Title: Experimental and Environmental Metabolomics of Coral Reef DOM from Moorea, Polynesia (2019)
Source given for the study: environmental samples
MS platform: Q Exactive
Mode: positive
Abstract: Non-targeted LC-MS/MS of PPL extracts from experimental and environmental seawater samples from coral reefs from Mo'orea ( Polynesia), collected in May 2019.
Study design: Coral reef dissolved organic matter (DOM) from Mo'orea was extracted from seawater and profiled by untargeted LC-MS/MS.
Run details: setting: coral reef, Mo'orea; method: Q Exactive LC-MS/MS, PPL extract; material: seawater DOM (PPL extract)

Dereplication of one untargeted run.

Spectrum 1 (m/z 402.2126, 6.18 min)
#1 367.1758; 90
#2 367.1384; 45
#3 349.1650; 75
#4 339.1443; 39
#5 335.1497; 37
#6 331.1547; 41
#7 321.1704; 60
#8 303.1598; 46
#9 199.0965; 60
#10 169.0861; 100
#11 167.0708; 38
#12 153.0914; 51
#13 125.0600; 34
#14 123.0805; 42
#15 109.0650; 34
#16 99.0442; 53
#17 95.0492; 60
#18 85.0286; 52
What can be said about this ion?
C19H32NO8+; most likely C19H28O8 as [M+NH4]+. No structure assigned. (p = 0.96).
Assigned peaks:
85.0286 C4H5O2+
95.0492 C6H7O+
99.0442 C5H7O2+
109.0650 C7H9O+
123.0805 C8H11O+
125.0600 C7H9O2+
153.0914 C9H13O2+
167.0708 C9H11O3+
169.0861 C9H13O3+
199.0965 C10H15O4+
303.1598 C18H23O4+ (loss of CH9NO4)
321.1704 C18H25O5+ (loss of CH7NO3)
331.1547 C19H23O5+ (loss of H9NO3)
335.1497 C18H23O6+ (loss of CH9NO2)
339.1443 C17H23O7+ (loss of C2H9NO)
349.1650 C19H25O6+ (loss of 2 H2O + NH3)
367.1758 C19H27O7+ (loss of H2O + NH3)

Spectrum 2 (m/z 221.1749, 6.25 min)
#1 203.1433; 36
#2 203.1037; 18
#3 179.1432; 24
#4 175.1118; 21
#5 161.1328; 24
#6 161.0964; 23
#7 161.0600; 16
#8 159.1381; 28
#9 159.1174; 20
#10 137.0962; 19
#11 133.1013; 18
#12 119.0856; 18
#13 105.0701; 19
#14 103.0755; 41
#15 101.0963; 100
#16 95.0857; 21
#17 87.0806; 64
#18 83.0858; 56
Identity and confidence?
C11H25O4+; most likely C11H24O4 as [M+H]+. No structure assigned. (p = 0.98).
Assigned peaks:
83.0858 C6H11+
87.0806 C5H11O+
95.0857 C7H11+
101.0963 C6H13O+
103.0755 C5H11O2+
105.0701 C8H9+
119.0856 C9H11+
133.1013 C10H13+ (loss of CH12O4)
137.0962 C9H13O+ (loss of C2H12O3)
159.1381 C9H19O2+ (loss of C2H6O2)

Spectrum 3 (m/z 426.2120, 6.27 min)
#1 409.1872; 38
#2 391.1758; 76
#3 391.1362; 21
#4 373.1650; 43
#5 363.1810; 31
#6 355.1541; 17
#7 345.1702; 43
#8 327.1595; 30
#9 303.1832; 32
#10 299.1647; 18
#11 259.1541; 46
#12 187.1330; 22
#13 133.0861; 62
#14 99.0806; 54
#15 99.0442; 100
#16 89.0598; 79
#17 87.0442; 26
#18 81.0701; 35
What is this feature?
Ion formula C21H32NO8+; adduct and structure open. (p = 1.00).
Assigned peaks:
81.0701 C6H9+
87.0442 C4H7O2+
89.0598 C4H9O2+
99.0442 C5H7O2+
99.0806 C6H11O+
133.0861 C6H13O3+
187.1330 C10H19O3+
259.1541 C13H23O5+
299.1647 C19H23O3+
303.1832 C18H25NO3+•
327.1595 C20H23O4+ (loss of CH9NO4)
345.1702 C20H25O5+ (loss of CH7NO3)
355.1541 C21H23O5+ (loss of H9NO3)
363.1810 C20H27O6+ (loss of CH5NO2)
373.1650 C21H25O6+ (loss of 2 H2O + NH3)
391.1758 C21H27O7+ (loss of H2O + NH3)
409.1872 C21H29O8+ (loss of NH3)

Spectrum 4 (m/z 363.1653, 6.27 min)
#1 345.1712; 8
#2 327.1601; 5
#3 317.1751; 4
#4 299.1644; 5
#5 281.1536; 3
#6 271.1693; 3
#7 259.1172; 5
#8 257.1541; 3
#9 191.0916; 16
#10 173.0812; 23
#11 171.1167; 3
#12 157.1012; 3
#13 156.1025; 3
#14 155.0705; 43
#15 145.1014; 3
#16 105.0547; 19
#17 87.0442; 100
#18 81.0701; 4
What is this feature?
C16H27O9+; most likely C16H26O9 as [M+H]+. No structure assigned. (p = 0.98).
Possible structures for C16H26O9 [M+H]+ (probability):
CC(O)CC(=O)OC(C)CC(=O)OC(C)CC(=O)OC(C)CC(=O)O, p=0.50
something else, p=0.50
Assigned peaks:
81.0701 C6H9+
87.0442 C4H7O2+
105.0547 C4H9O3+
155.0705 C8H11O3+
173.0812 C8H13O4+
191.0916 C8H15O5+
259.1172 C12H19O6+

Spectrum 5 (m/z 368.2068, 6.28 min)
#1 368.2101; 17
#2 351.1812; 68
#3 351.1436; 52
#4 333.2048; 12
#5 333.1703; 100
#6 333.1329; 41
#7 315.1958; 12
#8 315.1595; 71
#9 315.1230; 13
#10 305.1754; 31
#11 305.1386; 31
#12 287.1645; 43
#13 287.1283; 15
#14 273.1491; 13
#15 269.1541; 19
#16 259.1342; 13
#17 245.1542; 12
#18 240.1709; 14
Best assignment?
C19H30NO6+; most likely C19H26O6 as [M+NH4]+. No structure assigned. (p = 0.99).
Assigned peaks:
245.1542 C16H21O2+
269.1541 C18H21O2+ (loss of CH9NO4)
273.1491 C17H21O3+ (loss of C2H9NO3)
287.1283 C17H19O4+ (loss of C2H11NO2)
287.1645 C18H23O3+ (loss of CH7NO3)
305.1386 C17H21O5+ (loss of C2H9NO)
305.1754 C18H25O4+ (loss of CH5NO2)
315.1595 C19H23O4+ (loss of 2 H2O + NH3)
333.1703 C19H25O5+ (loss of H2O + NH3)
351.1812 C19H27O6+ (loss of NH3)
368.2101 precursor

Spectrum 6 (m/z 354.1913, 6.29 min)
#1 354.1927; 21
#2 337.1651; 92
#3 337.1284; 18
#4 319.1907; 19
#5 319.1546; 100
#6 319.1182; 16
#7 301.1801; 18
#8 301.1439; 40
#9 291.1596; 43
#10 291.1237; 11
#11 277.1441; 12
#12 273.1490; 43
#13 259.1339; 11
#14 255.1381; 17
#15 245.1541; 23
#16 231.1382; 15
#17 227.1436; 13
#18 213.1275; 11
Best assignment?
C18H28NO6+; most likely C18H24O6 as [M+NH4]+. No structure assigned. (p = 0.99).
Assigned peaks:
213.1275 C15H17O+
227.1436 C16H19O+
231.1382 C15H19O2+
245.1541 C16H21O2+
255.1381 C17H19O2+ (loss of CH9NO4)
259.1339 C16H19O3+ (loss of C2H9NO3)
273.1490 C17H21O3+ (loss of CH7NO3)
277.1441 C16H21O4+ (loss of C2H7NO2)
291.1237 C16H19O5+ (loss of C2H9NO)
291.1596 C17H23O4+ (loss of CH5NO2)
301.1439 C18H21O4+ (loss of 2 H2O + NH3)
319.1546 C18H23O5+ (loss of H2O + NH3)
337.1651 C18H25O6+ (loss of NH3)
354.1927 precursor

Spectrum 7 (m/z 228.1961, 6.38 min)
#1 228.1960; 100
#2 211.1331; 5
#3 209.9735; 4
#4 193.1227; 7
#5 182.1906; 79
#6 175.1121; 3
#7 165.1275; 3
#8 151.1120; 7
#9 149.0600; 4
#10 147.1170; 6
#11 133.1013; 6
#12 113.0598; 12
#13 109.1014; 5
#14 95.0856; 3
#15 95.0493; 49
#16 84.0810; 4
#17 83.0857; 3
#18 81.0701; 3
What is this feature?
C13H26NO2+; most likely C13H25NO2 as [M+H]+. No structure assigned. (p = 0.99).
Assigned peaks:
84.0810 C5H10N+
95.0493 C6H7O+
109.1014 C8H13+
113.0598 C6H9O2+
133.1013 C10H13+ (loss of C3H13NO2)
147.1170 C11H15+ (loss of C2H11NO2)
151.1120 C10H15O+ (loss of C3H11NO)
182.1906 C12H24N+ (loss of CH2O2)
228.1960 precursor

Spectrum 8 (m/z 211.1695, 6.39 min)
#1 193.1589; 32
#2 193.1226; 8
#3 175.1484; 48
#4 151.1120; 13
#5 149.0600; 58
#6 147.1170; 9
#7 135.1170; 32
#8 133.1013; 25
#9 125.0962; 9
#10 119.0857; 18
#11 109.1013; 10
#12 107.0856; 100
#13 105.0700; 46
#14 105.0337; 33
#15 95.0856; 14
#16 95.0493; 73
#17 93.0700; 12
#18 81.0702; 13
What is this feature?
C13H23O2+; most likely C13H22O2 as [M+H]+. No structure assigned. (p = 0.92).
Assigned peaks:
81.0702 C6H9+
93.0700 C7H9+
95.0493 C6H7O+
95.0856 C7H11+
105.0700 C8H9+
107.0856 C8H11+
109.1013 C8H13+
125.0962 C8H13O+ (loss of C5H10O)
133.1013 C10H13+ (loss of C3H10O2)
135.1170 C10H15+ (loss of C3H8O2)
147.1170 C11H15+ (loss of C2H8O2)
151.1120 C10H15O+ (loss of C3H8O)
175.1484 C13H19+ (loss of 2 H2O)
193.1589 C13H21O+ (loss of H2O)

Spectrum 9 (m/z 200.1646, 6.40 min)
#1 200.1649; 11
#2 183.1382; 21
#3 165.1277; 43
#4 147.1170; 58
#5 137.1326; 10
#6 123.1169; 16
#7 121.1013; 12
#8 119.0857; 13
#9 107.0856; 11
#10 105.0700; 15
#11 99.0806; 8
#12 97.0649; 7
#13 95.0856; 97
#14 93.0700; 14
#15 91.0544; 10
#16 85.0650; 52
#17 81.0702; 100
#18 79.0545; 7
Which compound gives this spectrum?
Ion formula C11H22NO2+; adduct and structure open. (p = 0.96).
Assigned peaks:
79.0545 C6H7+
81.0702 C6H9+
85.0650 C5H9O+
91.0544 C7H7+
93.0700 C7H9+
95.0856 C7H11+
97.0649 C6H9O+
99.0806 C6H11O+
105.0700 C8H9+ (loss of C3H13NO2)
107.0856 C8H11+ (loss of C3H11NO2)
119.0857 C9H11+ (loss of C2H11NO2)
121.1013 C9H13+ (loss of C2H9NO2)
123.1169 C9H15+ (loss of C2H7NO2)
137.1326 C10H17+ (loss of CH5NO2)
147.1170 C11H15+ (loss of 2 H2O + NH3)
165.1277 C11H17O+ (loss of H2O + NH3)
183.1382 C11H19O2+ (loss of NH3)
200.1649 precursor

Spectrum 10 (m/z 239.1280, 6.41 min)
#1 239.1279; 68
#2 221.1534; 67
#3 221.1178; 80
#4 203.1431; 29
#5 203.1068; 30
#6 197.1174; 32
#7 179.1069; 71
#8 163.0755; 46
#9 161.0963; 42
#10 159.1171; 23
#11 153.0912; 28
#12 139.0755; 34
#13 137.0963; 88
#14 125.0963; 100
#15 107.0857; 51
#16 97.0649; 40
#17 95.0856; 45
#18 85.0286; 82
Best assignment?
C13H19O4+; most likely C13H18O4 as [M+H]+. No structure assigned. (p = 0.94).
Assigned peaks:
85.0286 C4H5O2+
95.0856 C7H11+
97.0649 C6H9O+
107.0857 C8H11+
125.0963 C8H13O+
137.0963 C9H13O+
139.0755 C8H11O2+
153.0912 C9H13O2+ (loss of C4H6O2)
159.1171 C12H15+ (loss of CH4O4)
161.0963 C11H13O+ (loss of C2H6O3)
163.0755 C10H11O2+ (loss of C3H8O2)
179.1069 C11H15O2+ (loss of C2H4O2)
197.1174 C11H17O3+ (loss of C2H2O)
203.1068 C13H15O2+ (loss of 2 H2O)
221.1178 C13H17O3+ (loss of H2O)
239.1279 precursor

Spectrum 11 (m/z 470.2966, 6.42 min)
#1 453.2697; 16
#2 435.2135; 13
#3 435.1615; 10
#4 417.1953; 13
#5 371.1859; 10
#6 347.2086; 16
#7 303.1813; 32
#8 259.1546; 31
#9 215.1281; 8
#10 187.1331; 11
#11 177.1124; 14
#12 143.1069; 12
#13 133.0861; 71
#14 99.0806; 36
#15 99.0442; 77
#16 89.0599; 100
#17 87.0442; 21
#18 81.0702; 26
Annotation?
C21H44NO10+; most likely C21H40O10 as [M+NH4]+. No structure assigned. (p = 0.91).
Assigned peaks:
81.0702 C6H9+
87.0442 C4H7O2+
89.0599 C4H9O2+
99.0442 C5H7O2+
99.0806 C6H11O+
133.0861 C6H13O3+
143.1069 C8H15O2+
177.1124 C8H17O4+
187.1331 C10H19O3+
215.1281 C11H19O4+
453.2697 C21H41O10+ (loss of NH3)

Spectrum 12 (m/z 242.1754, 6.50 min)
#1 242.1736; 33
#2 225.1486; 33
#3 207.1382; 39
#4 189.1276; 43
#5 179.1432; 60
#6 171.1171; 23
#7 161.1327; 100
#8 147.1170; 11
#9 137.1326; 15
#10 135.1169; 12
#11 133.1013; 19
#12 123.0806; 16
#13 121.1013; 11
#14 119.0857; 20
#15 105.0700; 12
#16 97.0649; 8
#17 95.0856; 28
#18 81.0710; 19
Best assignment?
Ion formula C13H24NO3+; adduct and structure open. (p = 0.99).
Assigned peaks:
95.0856 C7H11+
97.0649 C6H9O+
105.0700 C8H9+
119.0857 C9H11+
121.1013 C9H13+
123.0806 C8H11O+
133.1013 C10H13+
135.1169 C10H15+
137.1326 C10H17+
147.1170 C11H15+ (loss of C2H9NO3)
161.1327 C12H17+ (loss of CH7NO3)
171.1171 C13H15+ (loss of H9NO3)
179.1432 C12H19O+ (loss of CH5NO2)
189.1276 C13H17O+ (loss of 2 H2O + NH3)
207.1382 C13H19O2+ (loss of H2O + NH3)
225.1486 C13H21O3+ (loss of NH3)
242.1736 precursor

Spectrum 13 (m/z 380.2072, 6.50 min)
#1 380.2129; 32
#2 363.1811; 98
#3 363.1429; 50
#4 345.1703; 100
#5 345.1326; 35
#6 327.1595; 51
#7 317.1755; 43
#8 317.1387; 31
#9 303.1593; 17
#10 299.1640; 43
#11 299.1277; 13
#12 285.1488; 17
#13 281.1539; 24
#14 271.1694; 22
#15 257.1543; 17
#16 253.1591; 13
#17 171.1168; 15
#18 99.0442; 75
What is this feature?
C20H30NO6+; most likely C20H26O6 as [M+NH4]+. No structure assigned. (p = 0.96).
Assigned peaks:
99.0442 C5H7O2+
171.1168 C13H15+
253.1591 C18H21O+
257.1543 C17H21O2+
271.1694 C18H23O2+
281.1539 C19H21O2+ (loss of CH9NO4)
285.1488 C18H21O3+ (loss of C2H9NO3)
299.1277 C18H19O4+ (loss of C2H11NO2)
299.1640 C19H23O3+ (loss of CH7NO3)
303.1593 C18H23O4+ (loss of C2H7NO2)
317.1387 C18H21O5+ (loss of C2H9NO)
317.1755 C19H25O4+ (loss of CH5NO2)
327.1595 C20H23O4+ (loss of 2 H2O + NH3)
345.1703 C20H25O5+ (loss of H2O + NH3)
363.1811 C20H27O6+ (loss of NH3)

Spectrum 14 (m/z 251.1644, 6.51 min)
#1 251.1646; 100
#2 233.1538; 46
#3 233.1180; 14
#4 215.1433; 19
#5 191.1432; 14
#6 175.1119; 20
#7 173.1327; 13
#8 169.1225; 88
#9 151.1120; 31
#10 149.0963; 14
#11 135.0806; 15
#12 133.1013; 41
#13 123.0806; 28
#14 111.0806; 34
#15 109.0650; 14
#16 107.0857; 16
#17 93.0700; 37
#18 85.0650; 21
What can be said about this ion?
Ion formula C15H23O3+; adduct and structure open. (p = 1.00).
Assigned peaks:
85.0650 C5H9O+
93.0700 C7H9+
107.0857 C8H11+
109.0650 C7H9O+
111.0806 C7H11O+
123.0806 C8H11O+
133.1013 C10H13+
135.0806 C9H11O+
149.0963 C10H13O+
151.1120 C10H15O+
169.1225 C10H17O2+ (loss of C5H6O)
173.1327 C13H17+ (loss of C2H6O3)
175.1119 C12H15O+ (loss of C3H8O2)
191.1432 C13H19O+ (loss of C2H4O2)
215.1433 C15H19O+ (loss of 2 H2O)
233.1538 C15H21O2+ (loss of H2O)
251.1646 precursor

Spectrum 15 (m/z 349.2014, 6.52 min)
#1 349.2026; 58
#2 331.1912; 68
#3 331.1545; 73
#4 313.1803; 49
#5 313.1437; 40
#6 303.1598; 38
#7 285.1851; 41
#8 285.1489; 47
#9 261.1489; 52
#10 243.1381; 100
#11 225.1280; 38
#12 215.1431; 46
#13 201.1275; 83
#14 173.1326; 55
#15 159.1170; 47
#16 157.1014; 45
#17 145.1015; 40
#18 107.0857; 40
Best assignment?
Ion formula C20H29O5+; adduct and structure open. (p = 1.00).
Assigned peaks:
107.0857 C8H11+
145.1015 C11H13+
157.1014 C12H13+
159.1170 C12H15+
173.1326 C13H17+
201.1275 C14H17O+
215.1431 C15H19O+
243.1381 C16H19O2+
261.1489 C16H21O3+ (loss of C4H8O2)
285.1489 C18H21O3+ (loss of C2H8O2)
285.1851 C19H25O2+ (loss of CH2O2 + H2O)
303.1598 C18H23O4+ (loss of C2H6O)
313.1803 C20H25O3+ (loss of 2 H2O)
331.1912 C20H27O4+ (loss of H2O)
349.2026 precursor

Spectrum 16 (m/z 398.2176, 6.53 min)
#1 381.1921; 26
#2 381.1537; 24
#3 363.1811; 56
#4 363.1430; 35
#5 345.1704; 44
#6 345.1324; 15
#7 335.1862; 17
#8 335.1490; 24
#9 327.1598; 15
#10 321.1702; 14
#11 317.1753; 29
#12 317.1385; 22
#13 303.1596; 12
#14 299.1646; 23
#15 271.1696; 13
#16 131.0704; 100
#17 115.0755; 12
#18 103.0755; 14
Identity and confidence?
C20H32NO7+; most likely C20H28O7 as [M+NH4]+. No structure assigned. (p = 0.99).
Assigned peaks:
103.0755 C5H11O2+
115.0755 C6H11O2+
131.0704 C6H11O3+
271.1696 C18H23O2+
299.1646 C19H23O3+ (loss of CH9NO4)
303.1596 C18H23O4+ (loss of C2H9NO3)
317.1385 C18H21O5+ (loss of C2H11NO2)
317.1753 C19H25O4+ (loss of CH7NO3)
321.1702 C18H25O5+ (loss of C2H7NO2)
327.1598 C20H23O4+ (loss of H9NO3)
335.1490 C18H23O6+ (loss of C2H9NO)
335.1862 C19H27O5+ (loss of CH5NO2)
345.1704 C20H25O5+ (loss of 2 H2O + NH3)
363.1811 C20H27O6+ (loss of H2O + NH3)
381.1921 C20H29O7+ (loss of NH3)

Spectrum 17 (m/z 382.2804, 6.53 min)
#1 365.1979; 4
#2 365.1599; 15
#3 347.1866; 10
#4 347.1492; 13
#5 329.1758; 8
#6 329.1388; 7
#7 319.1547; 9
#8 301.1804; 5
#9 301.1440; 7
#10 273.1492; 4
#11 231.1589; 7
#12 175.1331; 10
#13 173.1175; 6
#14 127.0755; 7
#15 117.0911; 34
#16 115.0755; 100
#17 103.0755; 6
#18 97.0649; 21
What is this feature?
C18H40NO7+; most likely C18H36O7 as [M+NH4]+. No structure assigned. (p = 0.97).
Assigned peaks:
97.0649 C6H9O+
103.0755 C5H11O2+
115.0755 C6H11O2+
117.0911 C6H13O2+
127.0755 C7H11O2+
173.1175 C9H17O3+
175.1331 C9H19O3+

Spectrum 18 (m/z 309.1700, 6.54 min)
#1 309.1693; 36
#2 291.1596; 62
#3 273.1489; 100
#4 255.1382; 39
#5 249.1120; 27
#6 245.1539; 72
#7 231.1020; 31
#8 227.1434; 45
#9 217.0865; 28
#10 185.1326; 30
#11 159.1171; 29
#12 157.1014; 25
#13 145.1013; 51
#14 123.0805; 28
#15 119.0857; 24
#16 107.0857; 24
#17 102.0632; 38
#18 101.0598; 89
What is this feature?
C17H25O5+; most likely C17H24O5 as [M+H]+. No structure assigned. (p = 0.86).
Assigned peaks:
101.0598 C5H9O2+
107.0857 C8H11+
119.0857 C9H11+
123.0805 C8H11O+
145.1013 C11H13+
157.1014 C12H13+
159.1171 C12H15+
185.1326 C14H17+
227.1434 C16H19O+ (loss of CH6O4)
231.1020 C14H15O3+ (loss of C3H10O2)
245.1539 C16H21O2+ (loss of CH2O2 + H2O)
249.1120 C14H17O4+ (loss of C3H8O)
255.1382 C17H19O2+ (loss of 3 H2O)
273.1489 C17H21O3+ (loss of 2 H2O)
291.1596 C17H23O4+ (loss of H2O)
309.1693 precursor

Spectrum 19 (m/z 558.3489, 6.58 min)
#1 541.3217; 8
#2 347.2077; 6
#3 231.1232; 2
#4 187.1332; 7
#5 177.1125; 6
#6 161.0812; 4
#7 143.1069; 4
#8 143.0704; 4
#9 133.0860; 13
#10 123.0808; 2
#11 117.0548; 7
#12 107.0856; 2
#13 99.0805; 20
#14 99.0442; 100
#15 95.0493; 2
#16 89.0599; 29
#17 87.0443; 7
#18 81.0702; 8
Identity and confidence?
C25H52NO12+; most likely C25H48O12 as [M+NH4]+. No structure assigned. (p = 0.95).
Assigned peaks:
81.0702 C6H9+
87.0443 C4H7O2+
89.0599 C4H9O2+
99.0442 C5H7O2+
99.0805 C6H11O+
117.0548 C5H9O3+
133.0860 C6H13O3+
177.1125 C8H17O4+
187.1332 C10H19O3+
541.3217 C25H49O12+ (loss of NH3)

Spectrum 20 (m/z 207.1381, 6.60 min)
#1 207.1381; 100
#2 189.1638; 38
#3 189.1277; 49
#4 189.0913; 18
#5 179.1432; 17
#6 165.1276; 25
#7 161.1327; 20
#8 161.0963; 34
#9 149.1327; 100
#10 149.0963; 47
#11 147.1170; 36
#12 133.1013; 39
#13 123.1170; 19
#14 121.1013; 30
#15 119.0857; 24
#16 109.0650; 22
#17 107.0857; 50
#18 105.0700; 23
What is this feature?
Ion formula C13H19O2+; adduct and structure open. (p = 1.00).
Assigned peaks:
105.0700 C8H9+
107.0857 C8H11+
109.0650 C7H9O+ (loss of C6H10O)
119.0857 C9H11+ (loss of C4H8O2)
121.1013 C9H13+ (loss of C4H6O2)
123.1170 C9H15+ (loss of C4H4O2)
133.1013 C10H13+ (loss of C3H6O2)
147.1170 C11H15+ (loss of C2H4O2)
149.0963 C10H13O+ (loss of C3H6O)
149.1327 C11H17+ (loss of C2H2O2)
161.0963 C11H13O+ (loss of C2H6O)
161.1327 C12H17+ (loss of CH2O2)
165.1276 C11H17O+ (loss of C2H2O)
179.1432 C12H19O+ (loss of CO)
189.1277 C13H17O+ (loss of H2O)
207.1381 precursor
